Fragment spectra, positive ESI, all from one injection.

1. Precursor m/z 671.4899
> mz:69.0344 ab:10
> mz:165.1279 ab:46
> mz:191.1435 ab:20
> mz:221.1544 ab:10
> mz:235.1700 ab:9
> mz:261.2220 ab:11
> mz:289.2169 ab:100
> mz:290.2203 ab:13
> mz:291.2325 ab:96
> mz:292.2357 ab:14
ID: Fragments: 291.2325 C19H31O2+, 289.2169 C19H29O2+, 191.1435 C13H19O+, 165.1279 C11H17O+. C41H67O7+; most likely C41H66O7 as [M+H]+. No structure assigned. Likely class: Fatty Acyls. Confidence 0.90. Retention time: 6.8 min.

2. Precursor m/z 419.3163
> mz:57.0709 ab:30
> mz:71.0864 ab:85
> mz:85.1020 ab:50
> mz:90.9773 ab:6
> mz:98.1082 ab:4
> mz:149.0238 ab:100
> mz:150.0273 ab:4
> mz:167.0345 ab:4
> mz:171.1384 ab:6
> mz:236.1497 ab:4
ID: Precursor ion composition C26H43O4+; no structure assigned. Retention time: 6.5 min.

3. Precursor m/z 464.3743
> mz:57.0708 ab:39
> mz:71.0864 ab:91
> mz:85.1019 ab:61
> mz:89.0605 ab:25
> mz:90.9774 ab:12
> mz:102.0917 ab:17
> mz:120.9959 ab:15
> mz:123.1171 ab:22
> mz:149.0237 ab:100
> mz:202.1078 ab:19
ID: Ion formula C28H50NO4+; adduct and structure open. Confidence 1.00. Retention time: 6.9 min.

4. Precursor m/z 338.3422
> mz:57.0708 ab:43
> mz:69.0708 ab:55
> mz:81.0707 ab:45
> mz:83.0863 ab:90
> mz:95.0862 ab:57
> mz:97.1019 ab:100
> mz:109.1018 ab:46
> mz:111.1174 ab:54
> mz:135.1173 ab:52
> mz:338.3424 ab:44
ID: Main product ions: 97.1019 C7H13+, 95.0862 C7H11+, 83.0863 C6H11+. Ion formula C22H44NO+; adduct and structure open. Likely class: Fatty Acyls. Confidence 1.00. Retention time: 6.9 min.

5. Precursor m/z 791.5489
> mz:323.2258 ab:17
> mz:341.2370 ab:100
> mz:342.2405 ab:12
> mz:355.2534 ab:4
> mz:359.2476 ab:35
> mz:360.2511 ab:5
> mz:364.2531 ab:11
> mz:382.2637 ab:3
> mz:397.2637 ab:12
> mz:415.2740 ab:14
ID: No annotation. Retention time: 6.5 min.

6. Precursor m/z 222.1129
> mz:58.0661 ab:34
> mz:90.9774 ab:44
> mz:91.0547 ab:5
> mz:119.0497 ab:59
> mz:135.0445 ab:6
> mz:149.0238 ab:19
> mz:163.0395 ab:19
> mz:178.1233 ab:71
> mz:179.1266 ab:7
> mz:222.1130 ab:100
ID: Ion formula C12H16NO3+; adduct and structure open. Confidence 1.00. Retention time: 6.2 min.
Chance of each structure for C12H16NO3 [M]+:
- C[N+](C)(C)CC(=O)c1ccc(C(=O)O)cc1 (in silico): 0.09
- C[N+](C)(C)C(C(=O)O)C(=O)c1ccccc1 (in silico): 0.07
- other: 0.84

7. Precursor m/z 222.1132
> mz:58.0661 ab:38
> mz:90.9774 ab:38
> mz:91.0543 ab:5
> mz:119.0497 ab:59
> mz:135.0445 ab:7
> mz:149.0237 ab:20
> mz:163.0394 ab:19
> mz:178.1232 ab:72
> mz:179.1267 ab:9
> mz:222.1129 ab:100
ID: Ion formula C12H16NO3+; adduct and structure open. Confidence 1.00. Retention time: 6.5 min.
Chance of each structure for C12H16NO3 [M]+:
- C[N+](C)(C)CC(=O)c1ccc(C(=O)O)cc1 (in silico): 0.09
- C[N+](C)(C)C(C(=O)O)C(=O)c1ccccc1 (in silico): 0.07
- other: 0.84

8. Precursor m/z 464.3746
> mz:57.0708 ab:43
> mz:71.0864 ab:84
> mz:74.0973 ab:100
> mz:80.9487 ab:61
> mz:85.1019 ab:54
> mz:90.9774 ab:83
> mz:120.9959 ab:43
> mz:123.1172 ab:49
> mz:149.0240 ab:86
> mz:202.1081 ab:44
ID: Ion formula C28H50NO4+; adduct and structure open. Confidence 0.92. Retention time: 6.1 min.

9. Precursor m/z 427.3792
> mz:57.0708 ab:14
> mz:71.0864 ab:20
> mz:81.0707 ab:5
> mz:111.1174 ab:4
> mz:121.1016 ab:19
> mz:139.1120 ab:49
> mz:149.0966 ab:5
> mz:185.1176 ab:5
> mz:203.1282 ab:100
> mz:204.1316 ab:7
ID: C26H51O4+; most likely C26H50O4 as [M+H]+. No structure assigned. Likely class: Fatty Acyls. Confidence 0.97. Retention time: 7.1 min.
Chance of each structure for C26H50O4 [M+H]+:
- bis (2ethylhexyl) sebacate, CCCCC(CC)COC(=O)CCCCCCCCC(=O)OCC(CC)CCCC: 0.11
- Dioctyl sebacate, CCCCCCCCOC(=O)CCCCCCCCC(=O)OCCCCCCCC: 0.08
- other: 0.81

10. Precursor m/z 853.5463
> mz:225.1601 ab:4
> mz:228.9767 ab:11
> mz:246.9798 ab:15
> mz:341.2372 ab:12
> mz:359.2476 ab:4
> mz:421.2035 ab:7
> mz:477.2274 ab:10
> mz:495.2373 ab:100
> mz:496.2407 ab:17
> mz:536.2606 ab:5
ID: No annotation. Retention time: 6.5 min.

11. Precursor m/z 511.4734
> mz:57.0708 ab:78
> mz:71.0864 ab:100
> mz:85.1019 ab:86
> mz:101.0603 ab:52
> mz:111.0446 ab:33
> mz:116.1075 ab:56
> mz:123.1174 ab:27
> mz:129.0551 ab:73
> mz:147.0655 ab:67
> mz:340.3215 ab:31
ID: Ion formula C32H63O4+; adduct and structure open. Confidence 0.92. Retention time: 6.9 min.

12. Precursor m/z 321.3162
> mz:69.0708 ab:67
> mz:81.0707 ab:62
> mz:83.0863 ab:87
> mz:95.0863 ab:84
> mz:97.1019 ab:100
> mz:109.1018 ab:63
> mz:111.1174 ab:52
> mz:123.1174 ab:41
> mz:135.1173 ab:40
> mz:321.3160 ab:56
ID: Ion formula C22H41O+; adduct and structure open. Likely class: Fatty Acyls. Confidence 1.00. Retention time: 6.6 min.

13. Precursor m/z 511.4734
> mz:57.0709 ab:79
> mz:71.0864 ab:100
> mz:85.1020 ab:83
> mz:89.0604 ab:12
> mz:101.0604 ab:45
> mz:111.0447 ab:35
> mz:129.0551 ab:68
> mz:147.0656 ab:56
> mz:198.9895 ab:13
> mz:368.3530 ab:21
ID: Ion formula C32H63O4+; adduct and structure open. Likely class: Fatty Acyls. Confidence 0.98. Retention time: 6.5 min.

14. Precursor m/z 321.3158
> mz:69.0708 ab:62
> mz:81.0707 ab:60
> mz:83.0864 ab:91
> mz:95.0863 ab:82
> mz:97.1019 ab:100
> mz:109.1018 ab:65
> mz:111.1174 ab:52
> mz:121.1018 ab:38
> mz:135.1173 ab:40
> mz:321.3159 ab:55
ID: Ion formula C22H41O+; adduct and structure open. Likely class: Fatty Acyls. Confidence 1.00. Retention time: 6.4 min.

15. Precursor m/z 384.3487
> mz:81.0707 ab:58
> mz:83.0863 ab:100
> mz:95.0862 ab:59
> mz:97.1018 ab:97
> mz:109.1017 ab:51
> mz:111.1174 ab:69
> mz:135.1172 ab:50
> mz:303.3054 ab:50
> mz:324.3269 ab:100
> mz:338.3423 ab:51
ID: Fragments: 324.3269 C21H42NO+, 111.1174 C8H15+, 97.1018 C7H13+, 95.0862 C7H11+, 83.0863 C6H11+, 81.0707 C6H9+. Ion formula C23H46NO3+; adduct and structure open. Confidence 0.99. Retention time: 6.7 min.

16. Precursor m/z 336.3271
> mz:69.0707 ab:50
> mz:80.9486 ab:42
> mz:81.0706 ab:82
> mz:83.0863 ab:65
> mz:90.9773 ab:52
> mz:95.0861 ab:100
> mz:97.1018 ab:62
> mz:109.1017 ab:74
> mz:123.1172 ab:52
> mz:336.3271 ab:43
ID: C22H42NO+; most likely C22H41NO as [M+H]+. No structure assigned. Confidence 0.92. Retention time: 7.0 min.

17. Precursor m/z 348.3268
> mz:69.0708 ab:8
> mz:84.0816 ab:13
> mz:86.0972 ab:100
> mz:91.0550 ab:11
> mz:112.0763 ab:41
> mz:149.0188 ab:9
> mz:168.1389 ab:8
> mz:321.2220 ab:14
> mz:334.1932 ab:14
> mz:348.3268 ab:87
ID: Ion formula C23H42NO+; adduct and structure open. Confidence 0.93. Retention time: 6.3 min.

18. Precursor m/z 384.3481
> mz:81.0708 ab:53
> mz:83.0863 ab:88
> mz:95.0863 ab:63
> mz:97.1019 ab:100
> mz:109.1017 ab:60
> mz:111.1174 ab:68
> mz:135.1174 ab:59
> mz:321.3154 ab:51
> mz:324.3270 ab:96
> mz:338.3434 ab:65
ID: C23H46NO3+; most likely C23H45NO3 as [M+H]+. No structure assigned. Confidence 0.96. Retention time: 6.3 min.

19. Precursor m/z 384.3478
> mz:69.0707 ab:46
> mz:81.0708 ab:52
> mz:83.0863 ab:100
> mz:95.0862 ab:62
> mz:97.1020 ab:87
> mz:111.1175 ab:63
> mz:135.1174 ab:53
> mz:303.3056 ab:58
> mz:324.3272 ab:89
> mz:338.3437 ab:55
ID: C23H46NO3+; most likely C23H45NO3 as [M+H]+. No structure assigned. Confidence 0.96. Retention time: 6.5 min.

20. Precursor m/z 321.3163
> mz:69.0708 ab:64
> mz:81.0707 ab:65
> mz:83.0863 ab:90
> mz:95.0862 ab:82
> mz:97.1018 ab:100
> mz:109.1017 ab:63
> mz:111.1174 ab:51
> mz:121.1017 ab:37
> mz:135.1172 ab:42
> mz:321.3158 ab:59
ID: Ion formula C22H41O+; adduct and structure open. Confidence 1.00. Retention time: 6.8 min.

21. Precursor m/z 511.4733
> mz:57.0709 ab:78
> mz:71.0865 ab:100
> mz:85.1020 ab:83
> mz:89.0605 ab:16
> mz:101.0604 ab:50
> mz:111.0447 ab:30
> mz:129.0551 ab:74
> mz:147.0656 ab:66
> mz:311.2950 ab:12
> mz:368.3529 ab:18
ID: Ion formula C32H63O4+; adduct and structure open. Likely class: Fatty Acyls. Confidence 0.98. Retention time: 6.1 min.

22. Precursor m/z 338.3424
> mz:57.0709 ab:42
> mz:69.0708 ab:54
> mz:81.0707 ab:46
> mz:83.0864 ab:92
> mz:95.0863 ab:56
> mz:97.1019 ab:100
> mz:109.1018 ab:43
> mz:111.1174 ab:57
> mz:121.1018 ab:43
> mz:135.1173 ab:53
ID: Assigned ions: 111.1174 C8H15+, 97.1019 C7H13+, 95.0863 C7H11+, 83.0864 C6H11+. Ion formula C22H44NO+; adduct and structure open. Likely class: Fatty Acyls. Confidence 0.99. Retention time: 6.2 min.

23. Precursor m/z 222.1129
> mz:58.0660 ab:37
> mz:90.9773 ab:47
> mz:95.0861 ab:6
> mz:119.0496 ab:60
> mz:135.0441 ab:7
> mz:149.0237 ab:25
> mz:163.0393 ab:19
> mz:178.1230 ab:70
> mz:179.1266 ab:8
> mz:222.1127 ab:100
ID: Ion formula C12H16NO3+; adduct and structure open. Confidence 1.00. Retention time: 7.0 min.
Chance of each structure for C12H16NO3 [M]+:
- C[N+](C)(C)CC(=O)c1ccc(C(=O)O)cc1 (in silico): 0.09
- C[N+](C)(C)C(C(=O)O)C(=O)c1ccccc1 (in silico): 0.07
- other: 0.84

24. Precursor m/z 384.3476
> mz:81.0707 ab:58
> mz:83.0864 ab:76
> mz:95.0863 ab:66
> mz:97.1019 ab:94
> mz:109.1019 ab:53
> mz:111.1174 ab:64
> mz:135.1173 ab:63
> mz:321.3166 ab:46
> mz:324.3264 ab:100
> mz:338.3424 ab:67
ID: Peaks explained: 324.3264 C21H42NO+, 97.1019 C7H13+. C23H46NO3+; most likely C23H45NO3 as [M+H]+. No structure assigned. Confidence 0.94. Retention time: 6.9 min.
Chance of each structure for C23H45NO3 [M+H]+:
- 23-amino-23-oxotricosanoic acid, NC(=O)CCCCCCCCCCCCCCCCCCCCCC(=O)O: 0.14
- other: 0.86

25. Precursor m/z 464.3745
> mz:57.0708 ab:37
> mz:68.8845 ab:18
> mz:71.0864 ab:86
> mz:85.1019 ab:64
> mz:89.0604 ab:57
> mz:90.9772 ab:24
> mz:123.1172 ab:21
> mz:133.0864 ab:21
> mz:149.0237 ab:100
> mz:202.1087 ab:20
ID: Peaks explained: 149.0237 C8H5O3+, 85.1019 C6H13+, 71.0864 C5H11+, 57.0708 C4H9+. Ion formula C28H50NO4+; adduct and structure open. Confidence 1.00. Retention time: 7.1 min.

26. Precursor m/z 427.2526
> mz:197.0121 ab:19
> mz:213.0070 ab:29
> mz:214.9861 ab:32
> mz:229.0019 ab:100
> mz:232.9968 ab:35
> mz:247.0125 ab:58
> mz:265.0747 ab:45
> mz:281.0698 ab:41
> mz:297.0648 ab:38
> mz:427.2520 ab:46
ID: Not annotated. Retention time: 6.7 min.

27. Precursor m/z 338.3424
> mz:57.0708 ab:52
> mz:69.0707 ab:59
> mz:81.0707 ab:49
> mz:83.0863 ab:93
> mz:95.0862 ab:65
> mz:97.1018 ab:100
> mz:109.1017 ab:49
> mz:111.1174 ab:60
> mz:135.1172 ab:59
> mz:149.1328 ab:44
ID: Ion formula C22H44NO+; adduct and structure open. Likely class: Fatty Acyls. Confidence 0.98. Retention time: 6.7 min.

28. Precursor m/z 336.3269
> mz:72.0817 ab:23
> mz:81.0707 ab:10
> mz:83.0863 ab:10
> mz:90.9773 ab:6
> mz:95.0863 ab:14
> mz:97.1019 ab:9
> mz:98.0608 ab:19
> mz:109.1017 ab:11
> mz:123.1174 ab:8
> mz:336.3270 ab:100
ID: C22H42NO+; most likely C22H41NO as [M+H]+. No structure assigned. Confidence 0.73. Retention time: 6.5 min.

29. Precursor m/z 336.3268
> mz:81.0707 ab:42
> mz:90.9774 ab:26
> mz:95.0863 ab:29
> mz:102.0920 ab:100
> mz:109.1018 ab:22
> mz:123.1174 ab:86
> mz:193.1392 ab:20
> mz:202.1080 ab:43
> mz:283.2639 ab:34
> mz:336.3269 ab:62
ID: Peaks explained: 109.1018 C8H13+, 102.0920 C5H12NO+, 95.0863 C7H11+, 81.0707 C6H9+. Ion formula C22H42NO+; adduct and structure open. Confidence 0.95. Retention time: 6.3 min.

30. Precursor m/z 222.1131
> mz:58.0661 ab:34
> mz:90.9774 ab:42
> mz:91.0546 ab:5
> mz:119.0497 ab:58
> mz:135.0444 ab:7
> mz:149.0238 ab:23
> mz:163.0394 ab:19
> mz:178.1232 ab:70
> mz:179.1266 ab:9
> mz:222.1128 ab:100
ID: Ion formula C12H16NO3+; adduct and structure open. Confidence 1.00. Retention time: 6.7 min.
Chance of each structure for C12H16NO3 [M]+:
- C[N+](C)(C)CC(=O)c1ccc(C(=O)O)cc1 (in silico): 0.09
- C[N+](C)(C)C(C(=O)O)C(=O)c1ccccc1 (in silico): 0.07
- other: 0.84

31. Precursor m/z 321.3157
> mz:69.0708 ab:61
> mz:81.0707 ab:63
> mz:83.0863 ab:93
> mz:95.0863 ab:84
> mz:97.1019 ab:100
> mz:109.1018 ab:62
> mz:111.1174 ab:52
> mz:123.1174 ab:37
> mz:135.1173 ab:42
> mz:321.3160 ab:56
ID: Ion formula C22H41O+; adduct and structure open. Confidence 1.00. Retention time: 6.2 min.

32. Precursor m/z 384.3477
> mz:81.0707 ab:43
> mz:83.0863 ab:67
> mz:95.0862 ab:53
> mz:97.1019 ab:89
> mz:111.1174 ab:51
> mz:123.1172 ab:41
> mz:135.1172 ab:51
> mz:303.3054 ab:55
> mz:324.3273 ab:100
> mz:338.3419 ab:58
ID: Fragment formulas: 338.3419 C22H44NO+, 324.3273 C21H42NO+, 97.1019 C7H13+, 83.0863 C6H11+. C23H46NO3+; most likely C23H45NO3 as [M+H]+. No structure assigned. Confidence 0.94. Retention time: 6.1 min.
Chance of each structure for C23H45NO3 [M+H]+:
- 23-amino-23-oxotricosanoic acid, NC(=O)CCCCCCCCCCCCCCCCCCCCCC(=O)O: 0.14
- other: 0.86

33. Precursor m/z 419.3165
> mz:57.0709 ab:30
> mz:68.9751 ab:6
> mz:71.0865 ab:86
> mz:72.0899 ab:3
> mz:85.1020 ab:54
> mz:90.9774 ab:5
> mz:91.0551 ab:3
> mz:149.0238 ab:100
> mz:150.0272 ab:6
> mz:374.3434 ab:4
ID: Formula only (level 4): ion C26H43O4+; adduct uncertain. Retention time: 6.8 min.

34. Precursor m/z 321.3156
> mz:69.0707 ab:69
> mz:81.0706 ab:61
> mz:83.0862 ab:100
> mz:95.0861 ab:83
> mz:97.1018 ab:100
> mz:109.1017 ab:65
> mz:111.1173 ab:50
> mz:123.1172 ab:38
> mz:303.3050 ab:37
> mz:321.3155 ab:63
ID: The ion is best explained as C22H41O+. Retention time: 7.0 min.

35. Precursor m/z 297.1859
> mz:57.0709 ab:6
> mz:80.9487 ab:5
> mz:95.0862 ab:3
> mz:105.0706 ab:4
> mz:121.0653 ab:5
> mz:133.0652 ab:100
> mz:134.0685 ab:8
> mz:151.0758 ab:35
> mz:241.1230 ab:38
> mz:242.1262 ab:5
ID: Fragment formulas: 241.1230 C16H17O2+, 151.0758 C9H11O2+, 133.0652 C9H9O+. Ion formula C20H25O2+; adduct and structure open. Confidence 0.98. Retention time: 6.9 min.

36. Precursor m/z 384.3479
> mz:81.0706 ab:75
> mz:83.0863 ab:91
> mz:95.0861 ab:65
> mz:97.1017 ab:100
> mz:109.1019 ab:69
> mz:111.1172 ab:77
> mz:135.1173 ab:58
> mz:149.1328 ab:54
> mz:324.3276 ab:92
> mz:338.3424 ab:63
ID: Fragments: 324.3276 C21H42NO+, 97.1017 C7H13+, 83.0863 C6H11+. Ion formula C23H46NO3+; adduct and structure open. Confidence 0.99. Retention time: 7.0 min.

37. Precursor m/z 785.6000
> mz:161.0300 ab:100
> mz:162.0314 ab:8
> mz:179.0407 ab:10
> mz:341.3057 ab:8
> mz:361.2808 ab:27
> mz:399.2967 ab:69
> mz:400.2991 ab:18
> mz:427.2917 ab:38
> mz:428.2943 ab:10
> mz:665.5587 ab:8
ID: No annotation. Retention time: 6.4 min.

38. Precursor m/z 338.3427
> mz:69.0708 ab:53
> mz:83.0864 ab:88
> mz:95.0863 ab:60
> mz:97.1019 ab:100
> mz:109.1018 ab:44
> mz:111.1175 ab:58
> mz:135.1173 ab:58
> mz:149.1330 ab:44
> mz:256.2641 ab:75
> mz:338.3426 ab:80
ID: Peaks explained: 256.2641 C16H34NO+, 97.1019 C7H13+, 95.0863 C7H11+, 83.0864 C6H11+. Ion formula C22H44NO+; adduct and structure open. Confidence 1.00. Retention time: 6.6 min.

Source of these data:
Source: Mus musculus
Mass spectrometer: Q Exactive Plus
Sample metadata: strain: Neuro-2a; treatment: untreated control; dose: 0; material: cells
Project: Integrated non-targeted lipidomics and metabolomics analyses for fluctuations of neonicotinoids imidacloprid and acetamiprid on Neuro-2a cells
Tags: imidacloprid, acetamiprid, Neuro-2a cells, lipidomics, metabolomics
